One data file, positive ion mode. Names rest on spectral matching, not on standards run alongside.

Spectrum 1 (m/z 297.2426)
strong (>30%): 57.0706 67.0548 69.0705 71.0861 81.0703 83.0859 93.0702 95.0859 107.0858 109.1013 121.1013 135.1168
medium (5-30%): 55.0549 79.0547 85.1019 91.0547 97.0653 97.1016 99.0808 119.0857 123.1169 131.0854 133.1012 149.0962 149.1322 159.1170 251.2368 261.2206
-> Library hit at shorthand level: FA 18:2;O | C18H32O3 | [M+H]+. Compound class: fatty acid. RT 395 s.
Annotated peaks: m/z 55.0549 C4H7+ | m/z 57.0706 C4H9+ | m/z 67.0548 C5H7+ | m/z 69.0705 C5H9+ | m/z 71.0861 C5H11+ | m/z 79.0547 C6H7+ | m/z 81.0703 C6H9+ | m/z 83.0859 C6H11+ | m/z 85.1019 C6H13+ | m/z 91.0547 C7H7+ | m/z 93.0702 C7H9+ | m/z 95.0859 C7H11+ | m/z 97.0653 C6H9O+ | m/z 97.1016 C7H13+ | m/z 99.0808 C6H11O+ | m/z 107.0858 C8H11+ | m/z 109.1013 C8H13+ | m/z 119.0857 C9H11+ | m/z 121.1013 C9H13+ | m/z 123.1169 C9H15+ | m/z 131.0854 C10H11+ | m/z 133.1012 C10H13+ | m/z 135.1168 C10H15+ | m/z 149.1322 C11H17+ | m/z 159.1170 C12H15+

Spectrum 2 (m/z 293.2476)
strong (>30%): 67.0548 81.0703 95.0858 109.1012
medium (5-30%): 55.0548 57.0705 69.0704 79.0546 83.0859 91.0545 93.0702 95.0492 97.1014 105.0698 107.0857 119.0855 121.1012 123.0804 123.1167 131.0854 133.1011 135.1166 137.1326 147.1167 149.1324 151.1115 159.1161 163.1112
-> [M+H]+ of FA 18:3 methyl ester, C19H32O2; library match, given at the level the spectrum supports. RT 402 s.
Annotated peaks: m/z 55.0548 C4H7+ | m/z 57.0705 C4H9+ | m/z 67.0548 C5H7+ | m/z 69.0704 C5H9+ | m/z 79.0546 C6H7+ | m/z 81.0703 C6H9+ | m/z 83.0859 C6H11+ | m/z 91.0545 C7H7+ | m/z 93.0702 C7H9+ | m/z 95.0492 C6H7O+ | m/z 95.0858 C7H11+ | m/z 97.1014 C7H13+ | m/z 105.0698 C8H9+ | m/z 107.0857 C8H11+ | m/z 109.1012 C8H13+ | m/z 119.0855 C9H11+ | m/z 121.1012 C9H13+ | m/z 123.0804 C8H11O+ | m/z 123.1167 C9H15+ | m/z 131.0854 C10H11+ | m/z 133.1011 C10H13+ | m/z 135.1166 C10H15+ | m/z 137.1326 C10H17+ | m/z 147.1167 C11H15+ | m/z 149.1324 C11H17+ | m/z 151.1115 C10H15O+ | m/z 159.1161 C12H15+ | m/z 163.1112 C11H15O+

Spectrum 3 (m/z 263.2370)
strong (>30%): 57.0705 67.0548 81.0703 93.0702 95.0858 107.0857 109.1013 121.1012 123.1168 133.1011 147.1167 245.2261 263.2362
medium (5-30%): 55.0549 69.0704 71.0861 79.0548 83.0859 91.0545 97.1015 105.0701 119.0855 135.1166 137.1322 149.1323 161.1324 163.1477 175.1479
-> Level 2: 2,4,6-Tri-tert-butylphenol | C18H30O | [M+H]+ | CC(C)(C)c1cc(C(C)(C)C)c(O)c(C(C)(C)C)c1. (Benzenoids / Benzene and substituted derivatives). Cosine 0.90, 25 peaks. RT 394 s.
Annotated peaks: m/z 55.0549 C4H7+ | m/z 57.0705 C4H9+ | m/z 67.0548 C5H7+ | m/z 69.0704 C5H9+ | m/z 79.0548 C6H7+ | m/z 81.0703 C6H9+ | m/z 83.0859 C6H11+ | m/z 91.0545 C7H7+ | m/z 93.0702 C7H9+ | m/z 95.0858 C7H11+ | m/z 105.0701 C8H9+ | m/z 107.0857 C8H11+ | m/z 109.1013 C8H13+ | m/z 119.0855 C9H11+ | m/z 121.1012 C9H13+ | m/z 123.1168 C9H15+ | m/z 133.1011 C10H13+ | m/z 135.1166 C10H15+ | m/z 147.1167 C11H15+ | m/z 149.1323 C11H17+ | m/z 161.1324 C12H17+ | m/z 163.1477 C12H19+ | m/z 175.1479 C13H19+ (loss of C5H12O) | m/z 245.2261 C18H29+ (loss of H2O) | m/z 263.2362 precursor

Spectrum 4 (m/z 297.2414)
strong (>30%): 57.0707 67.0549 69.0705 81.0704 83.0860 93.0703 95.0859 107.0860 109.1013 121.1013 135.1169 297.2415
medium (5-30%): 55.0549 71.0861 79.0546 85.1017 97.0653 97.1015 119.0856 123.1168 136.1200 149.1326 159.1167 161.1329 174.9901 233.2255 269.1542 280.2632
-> [M+H]+ of C18H32O3. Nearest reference: FA 18:2;O; the fit is partial. RT 406 s.
Annotated peaks: m/z 55.0549 C4H7+ | m/z 57.0707 C4H9+ | m/z 67.0549 C5H7+ | m/z 69.0705 C5H9+ | m/z 71.0861 C5H11+ | m/z 79.0546 C6H7+ | m/z 81.0704 C6H9+ | m/z 83.0860 C6H11+ | m/z 85.1017 C6H13+ | m/z 93.0703 C7H9+ | m/z 95.0859 C7H11+ | m/z 97.0653 C6H9O+ | m/z 97.1015 C7H13+ | m/z 107.0860 C8H11+ | m/z 109.1013 C8H13+ | m/z 119.0856 C9H11+ | m/z 121.1013 C9H13+ | m/z 123.1168 C9H15+ | m/z 135.1169 C10H15+ | m/z 149.1326 C11H17+ | m/z 159.1167 C12H15+ | m/z 161.1329 C12H17+ | m/z 297.2415 precursor

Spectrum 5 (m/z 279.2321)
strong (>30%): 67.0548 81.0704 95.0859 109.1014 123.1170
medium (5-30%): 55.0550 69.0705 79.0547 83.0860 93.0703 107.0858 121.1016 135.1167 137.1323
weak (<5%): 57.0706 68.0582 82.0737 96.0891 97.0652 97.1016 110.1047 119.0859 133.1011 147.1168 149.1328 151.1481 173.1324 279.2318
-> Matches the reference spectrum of FA 18:3: C18H30O2, ion [M+H]+. Class: fatty acid. RT 417 s.
Annotated peaks: m/z 55.0550 C4H7+ | m/z 67.0548 C5H7+ | m/z 69.0705 C5H9+ | m/z 79.0547 C6H7+ | m/z 81.0704 C6H9+ | m/z 83.0860 C6H11+ | m/z 93.0703 C7H9+ | m/z 95.0859 C7H11+ | m/z 97.0652 C6H9O+ | m/z 97.1016 C7H13+ | m/z 107.0858 C8H11+ | m/z 109.1014 C8H13+ | m/z 119.0859 C9H11+ | m/z 121.1016 C9H13+ | m/z 123.1170 C9H15+ | m/z 133.1011 C10H13+ | m/z 135.1167 C10H15+ | m/z 137.1323 C10H17+ | m/z 147.1168 C11H15+ | m/z 149.1328 C11H17+ | m/z 151.1481 C11H19+ | m/z 279.2318 precursor

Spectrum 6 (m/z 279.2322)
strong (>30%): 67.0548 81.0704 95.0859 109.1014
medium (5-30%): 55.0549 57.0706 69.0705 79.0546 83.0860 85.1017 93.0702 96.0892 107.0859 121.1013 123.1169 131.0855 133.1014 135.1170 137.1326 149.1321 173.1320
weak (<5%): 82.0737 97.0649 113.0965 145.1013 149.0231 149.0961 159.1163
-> C18H32O3, seen as [M+H-H2O]+: FA 18:2;O. Only the carbons, unsaturation and extra oxygens of the chain are known. Compound class: fatty acid. RT 400 s.
Annotated peaks: m/z 55.0549 C4H7+ | m/z 57.0706 C4H9+ | m/z 67.0548 C5H7+ | m/z 69.0705 C5H9+ | m/z 79.0546 C6H7+ | m/z 81.0704 C6H9+ | m/z 83.0860 C6H11+ | m/z 85.1017 C6H13+ | m/z 93.0702 C7H9+ | m/z 95.0859 C7H11+ | m/z 97.0649 C6H9O+ | m/z 107.0859 C8H11+ | m/z 109.1014 C8H13+ | m/z 113.0965 C7H13O+ | m/z 121.1013 C9H13+ | m/z 123.1169 C9H15+ | m/z 131.0855 C10H11+ | m/z 133.1014 C10H13+ | m/z 135.1170 C10H15+ | m/z 137.1326 C10H17+ | m/z 145.1013 C11H13+ | m/z 149.0961 C10H13O+ | m/z 149.1321 C11H17+

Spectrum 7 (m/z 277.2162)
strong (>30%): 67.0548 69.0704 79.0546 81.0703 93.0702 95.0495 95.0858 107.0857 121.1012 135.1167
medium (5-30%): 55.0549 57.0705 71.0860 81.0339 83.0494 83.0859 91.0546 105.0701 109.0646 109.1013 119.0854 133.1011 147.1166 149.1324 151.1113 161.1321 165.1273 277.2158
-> Unknown. RT 413 s.

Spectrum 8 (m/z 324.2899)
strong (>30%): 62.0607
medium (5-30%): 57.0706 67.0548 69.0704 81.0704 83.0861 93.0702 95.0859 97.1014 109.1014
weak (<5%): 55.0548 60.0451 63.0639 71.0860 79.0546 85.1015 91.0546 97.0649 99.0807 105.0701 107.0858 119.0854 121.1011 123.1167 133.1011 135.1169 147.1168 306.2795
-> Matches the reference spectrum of NAE 18:2: C20H37NO2, ion [M+H]+. The chain is known only by its carbons and double bonds. Class: N-acylethanolamine. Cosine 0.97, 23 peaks. RT 395 s.
Annotated peaks: m/z 55.0548 C4H7+ | m/z 57.0706 C4H9+ | m/z 62.0607 C2H8NO+ | m/z 67.0548 C5H7+ | m/z 69.0704 C5H9+ | m/z 71.0860 C5H11+ | m/z 79.0546 C6H7+ | m/z 81.0704 C6H9+ | m/z 83.0861 C6H11+ | m/z 91.0546 C7H7+ | m/z 93.0702 C7H9+ | m/z 95.0859 C7H11+ | m/z 97.0649 C6H9O+ | m/z 97.1014 C7H13+ | m/z 105.0701 C8H9+ | m/z 107.0858 C8H11+ | m/z 109.1014 C8H13+ | m/z 119.0854 C9H11+ | m/z 121.1011 C9H13+ | m/z 123.1167 C9H15+ | m/z 133.1011 C10H13+ | m/z 135.1169 C10H15+ | m/z 147.1168 C11H15+ | m/z 306.2795 C20H36NO+ (loss of H2O)

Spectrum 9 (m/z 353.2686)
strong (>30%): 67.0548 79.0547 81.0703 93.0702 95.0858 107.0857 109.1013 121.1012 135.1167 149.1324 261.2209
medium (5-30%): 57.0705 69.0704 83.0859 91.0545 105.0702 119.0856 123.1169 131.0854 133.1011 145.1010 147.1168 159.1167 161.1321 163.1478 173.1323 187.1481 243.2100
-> Lipid MG 18:3 (C21H36O4, [M+H]+), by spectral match. Double-bond position and branching are not determined. Class: monoacylglycerol. RT 407 s.
Annotated peaks: m/z 57.0705 C4H9+ | m/z 67.0548 C5H7+ | m/z 69.0704 C5H9+ | m/z 79.0547 C6H7+ | m/z 81.0703 C6H9+ | m/z 83.0859 C6H11+ | m/z 91.0545 C7H7+ | m/z 93.0702 C7H9+ | m/z 95.0858 C7H11+ | m/z 105.0702 C8H9+ | m/z 107.0857 C8H11+ | m/z 109.1013 C8H13+ | m/z 119.0856 C9H11+ | m/z 121.1012 C9H13+ | m/z 123.1169 C9H15+ | m/z 131.0854 C10H11+ | m/z 133.1011 C10H13+ | m/z 135.1167 C10H15+ | m/z 145.1010 C11H13+ | m/z 147.1168 C11H15+ | m/z 149.1324 C11H17+ | m/z 159.1167 C12H15+ | m/z 161.1321 C12H17+ | m/z 163.1478 C12H19+ | m/z 173.1323 C13H17+ | m/z 187.1481 C14H19+ | m/z 261.2209 C18H29O+ (loss of C3H8O3)

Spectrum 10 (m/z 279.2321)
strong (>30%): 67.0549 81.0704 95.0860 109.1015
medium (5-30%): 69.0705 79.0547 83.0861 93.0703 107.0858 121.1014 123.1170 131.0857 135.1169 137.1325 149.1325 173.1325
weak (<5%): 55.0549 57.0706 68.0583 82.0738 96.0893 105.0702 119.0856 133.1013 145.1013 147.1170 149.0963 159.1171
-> FA 18:2;O, C18H32O3, [M+H-H2O]+ (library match). Belongs to fatty acid. RT 396 s.
Annotated peaks: m/z 55.0549 C4H7+ | m/z 57.0706 C4H9+ | m/z 67.0549 C5H7+ | m/z 69.0705 C5H9+ | m/z 79.0547 C6H7+ | m/z 81.0704 C6H9+ | m/z 83.0861 C6H11+ | m/z 93.0703 C7H9+ | m/z 95.0860 C7H11+ | m/z 105.0702 C8H9+ | m/z 107.0858 C8H11+ | m/z 109.1015 C8H13+ | m/z 119.0856 C9H11+ | m/z 121.1014 C9H13+ | m/z 123.1170 C9H15+ | m/z 131.0857 C10H11+ | m/z 133.1013 C10H13+ | m/z 135.1169 C10H15+ | m/z 137.1325 C10H17+ | m/z 145.1013 C11H13+ | m/z 147.1170 C11H15+ | m/z 149.0963 C10H13O+ | m/z 149.1325 C11H17+

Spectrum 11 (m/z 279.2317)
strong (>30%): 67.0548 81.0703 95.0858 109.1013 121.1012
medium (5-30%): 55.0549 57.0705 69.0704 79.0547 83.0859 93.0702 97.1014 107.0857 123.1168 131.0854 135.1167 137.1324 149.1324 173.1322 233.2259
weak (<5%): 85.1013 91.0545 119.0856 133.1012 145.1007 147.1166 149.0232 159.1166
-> Lipid FA 18:2;O (C18H32O3, [M+H-H2O]+), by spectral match. RT 403 s.
Annotated peaks: m/z 55.0549 C4H7+ | m/z 57.0705 C4H9+ | m/z 67.0548 C5H7+ | m/z 69.0704 C5H9+ | m/z 79.0547 C6H7+ | m/z 81.0703 C6H9+ | m/z 83.0859 C6H11+ | m/z 85.1013 C6H13+ | m/z 91.0545 C7H7+ | m/z 93.0702 C7H9+ | m/z 95.0858 C7H11+ | m/z 97.1014 C7H13+ | m/z 107.0857 C8H11+ | m/z 109.1013 C8H13+ | m/z 119.0856 C9H11+ | m/z 121.1012 C9H13+ | m/z 123.1168 C9H15+ | m/z 131.0854 C10H11+ | m/z 133.1012 C10H13+ | m/z 135.1167 C10H15+ | m/z 137.1324 C10H17+ | m/z 145.1007 C11H13+ | m/z 147.1166 C11H15+ | m/z 149.1324 C11H17+

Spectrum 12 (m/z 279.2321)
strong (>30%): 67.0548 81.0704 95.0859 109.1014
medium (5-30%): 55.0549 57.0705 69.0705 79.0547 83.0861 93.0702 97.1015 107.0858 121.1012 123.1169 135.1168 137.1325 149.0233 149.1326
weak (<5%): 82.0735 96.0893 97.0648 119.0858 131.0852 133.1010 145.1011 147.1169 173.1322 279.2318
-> [M+H-H2O]+ of FA 18:2;O, C18H32O3; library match, given at the level the spectrum supports. Class: fatty acid. RT 420 s.
Annotated peaks: m/z 55.0549 C4H7+ | m/z 57.0705 C4H9+ | m/z 67.0548 C5H7+ | m/z 69.0705 C5H9+ | m/z 79.0547 C6H7+ | m/z 81.0704 C6H9+ | m/z 83.0861 C6H11+ | m/z 93.0702 C7H9+ | m/z 95.0859 C7H11+ | m/z 97.0648 C6H9O+ | m/z 97.1015 C7H13+ | m/z 107.0858 C8H11+ | m/z 109.1014 C8H13+ | m/z 119.0858 C9H11+ | m/z 121.1012 C9H13+ | m/z 123.1169 C9H15+ | m/z 131.0852 C10H11+ | m/z 133.1010 C10H13+ | m/z 135.1168 C10H15+ | m/z 137.1325 C10H17+ | m/z 145.1011 C11H13+ | m/z 147.1169 C11H15+ | m/z 149.1326 C11H17+ | m/z 279.2318 precursor

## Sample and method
Species: Euphorbiaceae
Acquired on: Q-Exactive Plus
Preparation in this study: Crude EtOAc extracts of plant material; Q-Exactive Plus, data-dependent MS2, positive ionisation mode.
Method: Q-Exactive Plus, ddMS2, positive mode
Extract: ethyl acetate
Setting: New Caledonia
Material: plant crude extract
Study: New Caledonian Euphorbiaceae part1
MassIVE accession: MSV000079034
